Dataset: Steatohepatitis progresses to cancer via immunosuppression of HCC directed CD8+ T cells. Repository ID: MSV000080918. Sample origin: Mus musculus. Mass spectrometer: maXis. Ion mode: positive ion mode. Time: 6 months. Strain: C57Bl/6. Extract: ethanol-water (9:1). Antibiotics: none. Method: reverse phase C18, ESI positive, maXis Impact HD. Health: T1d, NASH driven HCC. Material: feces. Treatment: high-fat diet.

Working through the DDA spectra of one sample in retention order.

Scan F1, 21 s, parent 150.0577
150.0581 / 1000 <precursor>; 134.0321 / 20; 133.0311 / 402 <C5H9O2S+ (loss of NH3)>; 132.1046 / 9; 128.0206 / 6; 127.0266 / 9
120.9762 / 8; 106.0467 / 7; 105.0588 / 17; 104.0529 / 539 <C4H10NS+ (loss of CH2O2)>; 102.9701 / 13; 102.0554 / 56 <C4H8NO2+ (loss of CH4S)>
87.0235 / 6; 85.0444 / 6; 84.9620 / 7; 75.0248 / 6; 74.9909 / 8
Assignment: C5H11NO2S, seen as [M+H]+; assigned to Methionine, CSCCC(N)C(=O)O. Estimated probability 0.91.
Ranked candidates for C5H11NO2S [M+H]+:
0.91 Methionine, CSCCC(N)C(=O)O
0.09 not listed

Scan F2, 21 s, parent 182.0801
182.0802 / 1000 <precursor>; 176.0208 / 14; 167.0583 / 29; 166.0508 / 41; 165.0536 / 710 <C9H9O3+ (loss of NH3)>; 164.0728 / 12
162.9918 / 18; 159.9695 / 202; 158.9775 / 14; 156.9678 / 13; 155.0293 / 22; 148.0417 / 12
147.0434 / 100 <C9H7O2+ (loss of H2O + NH3)>; 144.9762 / 12; 141.9590 / 87; 137.0770 / 38; 136.8818 / 12; 136.0753 / 763 <C8H10NO+ (loss of CH2O2)>
136.0428 / 12; 131.9775 / 14; 125.0541 / 16; 123.0441 / 251 <C7H7O2+ (loss of C2H5NO)>; 119.0480 / 152 <C8H7O+ (loss of CH5NO2)>; 115.9832 / 14
113.9616 / 22; 97.9684 / 15; 95.0482 / 12; 91.0561 / 15
Assignment: Tyrosine, C9H11NO3, [M+H]+, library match (level 2). SMILES NC(Cc1ccc(O)cc1)C(=O)O

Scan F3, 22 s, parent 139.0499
139.0498 / 1000 <precursor>; 129.9701 / 24; 123.0305 / 24; 122.0430 / 23; 121.0663 / 24; 121.0403 / 208 <C6H5N2O+ (loss of H2O)>
120.9914 / 22; 116.9851 / 17; 109.0729 / 25; 102.9451 / 25; 96.9938 / 21
Assignment: C6H7N2O2+; most likely C6H6N2O2 as [M+H]+. No structure assigned. Estimated probability 0.98.
Ranked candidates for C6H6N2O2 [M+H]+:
0.41 Nicoxamat, O=C(NO)c1cccnc1
0.09 Urocanic acid, O=C(O)C=Cc1cnc[nH]1
0.06 2-aminonicotinic acid, Nc1ncccc1C(=O)O
0.44 not listed

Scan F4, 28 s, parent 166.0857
166.0854 / 985 <precursor>; 162.0108 / 144; 154.0134 / 60; 152.9859 / 35; 150.0561 / 72 <C8H8NO2+ (loss of CH4)>; 149.0560 / 67
149.0174 / 82; 146.9755 / 60; 143.9960 / 256; 142.0370 / 55; 131.0484 / 114 <C9H7O+ (loss of H2O + NH3)>; 125.9882 / 67
124.0421 / 67; 123.0442 / 124 <C7H7O2+ (loss of C2H5N)>; 122.0773 / 32; 121.0809 / 122; 120.9753 / 60; 120.0810 / 1000 <C8H10N+ (loss of CH2O2)>
120.0511 / 122; 119.0528 / 60; 103.0528 / 57 <C8H7+ (loss of CH5NO2)>; 102.9690 / 62; 98.9777 / 62; 93.0718 / 102
84.9602 / 82; 84.0815 / 72 <C5H10N+ (loss of C4H2O2)>
Assignment: C9H12NO2+; most likely C9H11NO2 as [M+H]+. No structure assigned. Estimated probability 0.97.
Ranked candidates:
0.07 Cinnamic acid, O=C(O)C=Cc1ccccc1 as [M+NH4]+
0.06 Phenylalanine, NC(Cc1ccccc1)C(=O)O as [M+H]+
0.04 2,3,5,6-tetrahydro-1H-indole-2-carboxylic acid, O=C(O)C1CC2=CCCC=C2N1 as [M+H]+
0.83 not listed

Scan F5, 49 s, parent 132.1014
132.1010 / 1000 <precursor>; 110.0116 / 125; 86.9679 / 74; 86.1192 / 81; 86.0976 / 756 <C5H12N+ (loss of CH2O2)>; 86.0375 / 81
84.9609 / 262
Assignment: C6H14NO2+; most likely C6H13NO2 as [M+H]+. No structure assigned. Estimated probability 0.96.
Ranked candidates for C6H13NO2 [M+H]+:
0.17 Isoleucine, CCC(C)C(N)C(=O)O
0.05 Leucine, CC(C)CC(N)C(=O)O
0.78 not listed

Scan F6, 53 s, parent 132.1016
132.1014 / 1000 <precursor>; 129.0232 / 38; 122.0190 / 69; 103.0547 / 40; 102.9640 / 110; 90.0573 / 74
86.0973 / 819 <C5H12N+ (loss of CH2O2)>; 84.9591 / 154
Assignment: C6H14NO2+; most likely C6H13NO2 as [M+H]+. No structure assigned. Class: Carboxylic acids and derivatives. Estimated probability 0.96.
Ranked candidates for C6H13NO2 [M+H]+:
0.30 Leucine, CC(C)CC(N)C(=O)O
0.06 Isoleucine, CCC(C)C(N)C(=O)O
0.64 not listed

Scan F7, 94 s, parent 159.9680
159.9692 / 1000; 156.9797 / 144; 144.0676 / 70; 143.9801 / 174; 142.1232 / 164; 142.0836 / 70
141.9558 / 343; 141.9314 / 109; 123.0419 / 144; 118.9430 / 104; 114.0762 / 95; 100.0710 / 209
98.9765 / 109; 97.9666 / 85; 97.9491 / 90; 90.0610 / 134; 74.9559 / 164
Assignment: No annotation.

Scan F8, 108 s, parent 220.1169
220.1162 / 1000 <precursor>; 217.0426 / 16; 216.9861 / 10; 208.1315 / 11; 205.2617 / 10; 205.1352 / 18
204.0205 / 15; 203.1115 / 36; 202.1404 / 11; 202.1058 / 127 <C9H16NO4+ (loss of H2O)>; 202.0301 / 12; 198.1239 / 13
184.0952 / 63 <C9H14NO3+ (loss of 2 H2O)>; 174.1100 / 18; 166.0861 / 13 <C9H12NO2+ (loss of 3 H2O)>; 160.0955 / 11 <C7H14NO3+ (loss of C2H4O2)>; 159.0090 / 11; 142.0870 / 30 <C7H12NO2+ (loss of C2H6O3)>
128.1058 / 10; 127.0362 / 14; 118.0860 / 12; 110.0610 / 18; 103.0778 / 17; 98.0243 / 33 <C4H4NO2+>
96.0828 / 14; 91.0584 / 18; 90.0552 / 226 <C3H8NO2+>; 85.0635 / 15 <C5H9O+>
Assignment: Level 3: C9H17NO5 | [M+H]+ | pantothenic acid or isomer | CC(C)(CO)C(O)C(=O)NCCC(=O)O

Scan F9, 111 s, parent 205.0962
205.0961 / 178 <precursor>; 189.0724 / 33; 188.0701 / 1000 <C11H10NO2+ (loss of NH3)>; 186.0404 / 15; 183.0564 / 20; 179.0513 / 35
177.0513 / 21; 173.0680 / 20; 170.0552 / 11; 164.9984 / 22; 160.1105 / 22; 159.0929 / 25 <C10H11N2+ (loss of CH2O2)>
154.0377 / 17; 147.0805 / 24; 146.0586 / 306 <C9H8NO+ (loss of C2H5NO)>; 145.0860 / 44; 144.0790 / 71 <C10H10N+ (loss of CH3NO2)>; 144.0446 / 21
143.0719 / 38; 134.9949 / 17; 132.0779 / 16; 128.0672 / 26; 120.0827 / 29; 118.0668 / 136 <C8H8N+ (loss of C3H5NO2)>
117.9769 / 17; 106.0885 / 40; 84.9600 / 17
Assignment: Putatively Tryptophan (C11H12N2O2, [M+H]+): NC(Cc1c[nH]c2ccccc12)C(=O)O Could also be O=C(O)CNCc1c[nH]c2ccccc12.

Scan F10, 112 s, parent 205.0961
205.0972 / 260 <precursor>; 197.7685 / 11; 189.0716 / 99; 188.0694 / 1000 <C11H10NO2+ (loss of NH3)>; 177.0171 / 11; 170.0569 / 32
160.0922 / 14; 159.0923 / 42 <C10H11N2+ (loss of CH2O2)>; 147.0623 / 20; 146.0594 / 188 <C9H8NO+ (loss of C2H5NO)>; 144.0794 / 69 <C10H10N+ (loss of CH3NO2)>; 144.0417 / 11
143.0737 / 65; 134.0906 / 12; 132.0806 / 13 <C9H10N+ (loss of C2H3NO2)>; 118.0651 / 79 <C8H8N+ (loss of C3H5NO2)>; 100.0754 / 10
Assignment: [M+H]+, C11H12N2O2, NC(Cc1c[nH]c2ccccc12)C(=O)O, Tryptophan [level 2] Could also be O=C(O)CNCc1c[nH]c2ccccc12.

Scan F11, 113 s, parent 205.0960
205.0955 / 275 <precursor>; 189.0731 / 99; 188.0692 / 1000 <C11H10NO2+ (loss of NH3)>; 170.0621 / 17; 159.0916 / 68 <C10H11N2+ (loss of CH2O2)>; 147.0648 / 19
146.0594 / 275 <C9H8NO+ (loss of C2H5NO)>; 144.0804 / 47 <C10H10N+ (loss of CH3NO2)>; 143.0733 / 17; 142.0649 / 13; 132.0785 / 30; 130.0647 / 17
118.0649 / 43 <C8H8N+ (loss of C3H5NO2)>
Assignment: Neutral formula C11H12N2O2 ([M+H]+); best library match Tryptophan, SMILES c1(CC(N)C(=O)O)c[nH]c2ccccc12. Could also be O=C(O)CNCc1c[nH]c2ccccc12. Compound class: Organoheterocyclic compounds / Indoles and derivatives.

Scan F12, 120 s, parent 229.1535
229.1532 / 1000 <precursor>; 223.0103 / 15; 212.0808 / 10; 211.1013 / 12; 207.9546 / 11; 188.0510 / 12
183.1150 / 13; 182.1029 / 18; 181.9525 / 12; 159.9675 / 13; 157.1319 / 13; 152.1087 / 12
151.1114 / 14; 147.0479 / 11; 137.0617 / 12; 132.9734 / 13; 132.0974 / 13; 130.0660 / 12
129.1017 / 42 <C6H13N2O+>; 123.0596 / 10; 118.0852 / 10; 116.0702 / 609 <C5H10NO2+>; 114.0917 / 19; 109.1051 / 14
101.1072 / 10; 88.0958 / 9; 87.0997 / 20; 86.0979 / 395 <C5H12N+>
Assignment: C11H21N2O3+; most likely C11H20N2O3 as [M+H]+. No structure assigned. Estimated probability 0.97.
Ranked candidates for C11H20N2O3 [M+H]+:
0.18 H-Ile-Pro-OH, CCC(C)C(N)C(=O)N1CCCC1C(=O)O
0.14 Leucylproline, CC(C)CC(N)C(=O)N1CCCC1C(=O)O
0.68 not listed

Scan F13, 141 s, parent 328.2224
328.2224 / 1000 <precursor>; 326.2051 / 33; 326.1668 / 83; 326.1334 / 47; 311.1057 / 26; 297.1379 / 28
280.1789 / 30; 264.1319 / 46; 263.1510 / 27; 262.1754 / 26 <C11H24N3O4+ (loss of C5H6)>; 229.1528 / 43 <C11H21N2O3+ (loss of C5H9NO)>; 216.1345 / 31 <C9H18N3O3+>
215.1392 / 114 <C10H19N2O3+>; 214.1581 / 44; 213.1576 / 414 <C11H21N2O2+>; 211.1416 / 33; 199.1409 / 35; 196.1331 / 135 <C11H18NO2+>
196.0768 / 32; 186.1680 / 37; 185.1629 / 166 <C10H21N2O+>; 183.1481 / 60 <C10H19N2O+>; 177.0723 / 26; 129.1007 / 53 <C6H13N2O+>
120.0799 / 66 <C8H10N+>; 116.0714 / 294 <C5H10NO2+>; 114.0910 / 66 <C6H12NO+>; 86.0956 / 85 <C5H12N+>
Assignment: C16H30N3O4+; most likely C16H29N3O4 as [M+H]+. No structure assigned. Estimated probability 0.95.
Ranked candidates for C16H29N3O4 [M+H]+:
0.06 Leu-Val-Pro, CC(C)CC(N)C(=O)NC(C(=O)N1CCCC1C(=O)O)C(C)C
0.06 Ile-Val-Pro, CCC(C)C(N)C(=O)NC(C(=O)N1CCCC1C(=O)O)C(C)C
0.88 not listed

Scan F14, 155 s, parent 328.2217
328.2212 / 1000 <precursor>; 326.2048 / 19; 322.7973 / 17; 312.1604 / 26; 311.1973 / 54 <C16H27N2O4+ (loss of NH3)>; 311.1601 / 85
285.1356 / 14; 230.1534 / 41 <C15H20NO+ (loss of CH10N2O3)>; 229.1535 / 273 <C11H21N2O3+ (loss of C5H9NO)>; 215.1373 / 23; 214.1600 / 83; 213.1585 / 618 <C11H21N2O2+>
213.1166 / 34; 212.1420 / 14; 212.0895 / 43 <C10H14NO4+>; 211.1496 / 17; 196.1300 / 69 <C6H18N3O4+>; 185.1619 / 64
184.0972 / 49 <C9H14NO3+>; 169.1610 / 15; 169.1353 / 21; 168.1114 / 20; 167.1530 / 66 <C10H19N2+>; 136.0740 / 16
118.0867 / 22; 116.0704 / 357 <C5H10NO2+>; 100.0744 / 56 <C5H10NO+>; 86.0973 / 232 <C5H12N+>
Assignment: C16H30N3O4+; most likely C16H29N3O4 as [M+H]+. No structure assigned. Class: Carboxylic acids and derivatives. Estimated probability 0.95.
Ranked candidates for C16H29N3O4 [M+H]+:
0.15 Val-Leu-Pro, CC(C)CC(NC(=O)C(N)C(C)C)C(=O)N1CCCC1C(=O)O
0.10 Val-Ile-Pro, CCC(C)C(NC(=O)C(N)C(C)C)C(=O)N1CCCC1C(=O)O
0.05 Ile-Val-Pro, CCC(C)C(N)C(=O)NC(C(=O)N1CCCC1C(=O)O)C(C)C
0.05 Leu-Val-Pro, CC(C)CC(N)C(=O)NC(C(=O)N1CCCC1C(=O)O)C(C)C
0.65 not listed

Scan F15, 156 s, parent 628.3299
628.3333 / 728 <precursor>; 626.2658 / 33; 610.3201 / 54 <C27H44N7O9+ (loss of H2O)>; 517.7899 / 34; 497.2393 / 57; 466.4988 / 40
416.2196 / 221; 415.2170 / 1000; 398.1750 / 38; 397.2025 / 40; 324.1115 / 42; 318.1651 / 52
302.1248 / 94; 285.1233 / 39; 284.1207 / 209; 261.1425 / 59 <C11H21N2O5+>; 256.1266 / 54; 243.1343 / 74
216.1461 / 32; 214.1126 / 67; 213.1035 / 40 <C13H13N2O+>; 187.0714 / 72; 186.1225 / 153 <C8H16N3O2+>; 183.1485 / 41 <C10H19N2O+>
169.0999 / 42 <C13H13+>; 165.1007 / 40; 155.0782 / 99; 127.0876 / 73 <C6H11N2O+>
Assignment: C27H46N7O10+; most likely C27H45N7O10 as [M+H]+. No structure assigned. Estimated probability 0.93.
Ranked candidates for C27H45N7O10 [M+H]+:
0.08 CCC(C)C(NC(=O)C(CCC(=O)O)NC(=O)CNC(=O)C1CCCN1C(=O)C(NC(=O)C(N)CC(N)=O)C(C)C)C(=O)O (in silico)
0.03 CC(C)CC(NC(=O)C(CCC(=O)O)NC(=O)CNC(=O)C1CCCN1C(=O)C(NC(=O)C(N)CC(N)=O)C(C)C)C(=O)O (in silico)
0.89 not listed

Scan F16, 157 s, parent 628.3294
628.3290 / 1000 <precursor>; 626.3053 / 19; 626.2756 / 16; 625.2706 / 18; 511.2064 / 19; 497.2445 / 44
417.2257 / 27; 416.2234 / 227; 415.2171 / 842; 398.1990 / 18; 397.2137 / 41 <C16H33N2O9+>; 306.2292 / 15
285.1139 / 29; 284.1211 / 171; 261.1429 / 37; 256.1237 / 42 <C6H18N5O6+>; 244.1335 / 17; 243.1332 / 88
214.1157 / 53; 201.0380 / 15; 197.1341 / 52; 187.0685 / 49; 186.1223 / 101; 155.0803 / 131
141.1022 / 34 <C7H13N2O+>; 132.1005 / 21; 127.0873 / 23; 116.0740 / 31
Assignment: C27H46N7O10+; most likely C27H45N7O10 as [M+H]+. No structure assigned. Estimated probability 0.96.
Ranked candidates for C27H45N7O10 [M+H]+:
0.08 CCC(C)C(NC(=O)C(CCC(=O)O)NC(=O)CNC(=O)C1CCCN1C(=O)C(NC(=O)C(N)CC(N)=O)C(C)C)C(=O)O (in silico)
0.03 CC(C)CC(NC(=O)C(CCC(=O)O)NC(=O)CNC(=O)C1CCCN1C(=O)C(NC(=O)C(N)CC(N)=O)C(C)C)C(=O)O (in silico)
0.89 not listed

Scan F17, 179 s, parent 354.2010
354.2039 / 196 <precursor>; 352.2289 / 76; 352.2044 / 67; 352.1519 / 96; 352.0784 / 84; 329.2303 / 56
326.2127 / 46; 321.1635 / 46; 279.0806 / 79; 261.8432 / 49; 246.0929 / 53; 240.1377 / 129
239.1363 / 368 <C12H19N2O3+>; 237.1727 / 46; 227.1293 / 64 <C12H19O4+>; 213.1614 / 46; 212.1491 / 96; 211.1421 / 606 <C11H19N2O2+>
188.0663 / 61 <C6H10N3O4+>; 185.0928 / 50 <C8H13N2O3+>; 135.1206 / 44; 131.0866 / 49 <C10H11+>; 126.0556 / 386 <C6H8NO2+>; 125.0762 / 44
117.0712 / 105; 116.0699 / 1000 <C5H10NO2+>; 98.0611 / 248 <C5H8NO+>; 87.0393 / 44
Assignment: C17H28N3O5+; most likely C17H27N3O5 as [M+H]+. No structure assigned. Estimated probability 0.93.
Ranked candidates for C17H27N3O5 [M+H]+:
0.12 CCC(C)C(NC(=O)C1CCCN1C=O)C(=O)N1CCCC1C(=O)O (in silico)
0.06 CC(C)CC(NC(=O)C1CCCN1C=O)C(=O)N1CCCC1C(=O)O (in silico)
0.82 not listed

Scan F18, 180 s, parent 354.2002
354.1999 / 200 <precursor>; 352.6562 / 82; 352.2184 / 62; 352.1570 / 123; 348.8569 / 50; 321.1614 / 57
313.1198 / 67; 265.2549 / 51; 240.1419 / 51; 239.1379 / 407 <C12H19N2O3+>; 237.1597 / 64 <C13H21N2O2+>; 235.1172 / 62
215.1188 / 123; 213.1284 / 110 <C15H17O+>; 212.1464 / 137; 211.1429 / 531 <C11H19N2O2+>; 210.1114 / 75 <C11H16NO3+>; 200.1777 / 54
195.1432 / 50; 192.0817 / 56 <C14H10N+>; 167.1472 / 62; 146.0594 / 48 <C9H8NO+>; 138.0981 / 59; 127.0482 / 54
126.0552 / 618 <C6H8NO2+>; 116.0705 / 1000 <C5H10NO2+>; 98.0608 / 220 <C5H8NO+>; 86.0618 / 48
Assignment: C17H28N3O5+; most likely C17H27N3O5 as [M+H]+. No structure assigned. Class: Carboxylic acids and derivatives. Estimated probability 0.93.
Ranked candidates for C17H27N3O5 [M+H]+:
0.12 CCC(C)C(NC(=O)C1CCCN1C=O)C(=O)N1CCCC1C(=O)O (in silico)
0.06 CC(C)CC(NC(=O)C1CCCN1C=O)C(=O)N1CCCC1C(=O)O (in silico)
0.82 not listed

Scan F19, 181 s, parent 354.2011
354.2015 / 249 <precursor>; 352.1826 / 83; 352.1540 / 51; 345.9471 / 69; 340.1033 / 59; 336.2122 / 52
335.1541 / 62; 283.1092 / 51; 240.1425 / 223; 239.1378 / 486 <C12H19N2O3+>; 217.1387 / 52; 213.1264 / 128 <C15H17O+>
212.1443 / 119 <C15H18N+>; 211.1447 / 550 <C11H19N2O2+>; 210.1125 / 105 <C11H16NO3+>; 196.1190 / 62 <C7H18NO5+>; 177.1036 / 51 <C10H13N2O+>; 170.0583 / 51 <C11H8NO+>
168.1429 / 64; 143.0926 / 52; 138.0979 / 49; 126.0550 / 352 <C6H8NO2+>; 123.1024 / 54; 117.0717 / 119
116.0707 / 1000 <C5H10NO2+>; 99.0581 / 49; 98.0616 / 159 <C5H8NO+>; 86.0957 / 61 <C5H12N+>
Assignment: C17H28N3O5+; most likely C17H27N3O5 as [M+H]+. No structure assigned. Class: Carboxylic acids and derivatives. Estimated probability 0.93.
Ranked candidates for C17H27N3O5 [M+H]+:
0.12 CCC(C)C(NC(=O)C1CCCN1C=O)C(=O)N1CCCC1C(=O)O (in silico)
0.06 CC(C)CC(NC(=O)C1CCCN1C=O)C(=O)N1CCCC1C(=O)O (in silico)
0.82 not listed

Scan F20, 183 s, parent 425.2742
425.2745 / 1000 <precursor>; 423.2171 / 116; 423.1011 / 64; 419.9144 / 53; 412.1771 / 63; 335.1957 / 63 <C18H27N2O4+ (loss of C3H10N2O)>
312.1908 / 94 <C15H26N3O4+>; 311.2098 / 86; 310.2104 / 612 <C16H28N3O3+>; 289.1496 / 50 <C11H21N4O5+>; 253.1609 / 56 <C18H21O+>; 217.1180 / 64 <C9H17N2O4+>
215.1394 / 155 <C10H19N2O3+>; 213.1227 / 252 <C10H17N2O3+>; 212.1295 / 76 <C11H18NO3+>; 211.1416 / 884 <C6H19N4O4+>; 208.0544 / 67; 197.1284 / 145 <C10H17N2O2+>
183.1486 / 239 <C10H19N2O+>; 179.1380 / 53 <C7H19N2O3+>; 177.1253 / 54; 169.1317 / 129 <C9H17N2O+>; 157.1040 / 57; 155.1528 / 86 <C9H19N2+>
136.0739 / 101; 120.0799 / 85 <C8H10N+>; 116.0699 / 269 <C5H10NO2+>; 86.0979 / 95 <C5H12N+>
Assignment: C21H37N4O5+; most likely C21H36N4O5 as [M+H]+. No structure assigned. Estimated probability 0.95.
Ranked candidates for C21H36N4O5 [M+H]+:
0.07 CC(C)CC(N)C(=O)N1CCCC1C(=O)NC(C(=O)N1CCCC1C(=O)O)C(C)C (in silico)
0.05 CCC(C)C(N)C(=O)N1CCCC1C(=O)NC(C(=O)N1CCCC1C(=O)O)C(C)C (in silico)
0.88 not listed
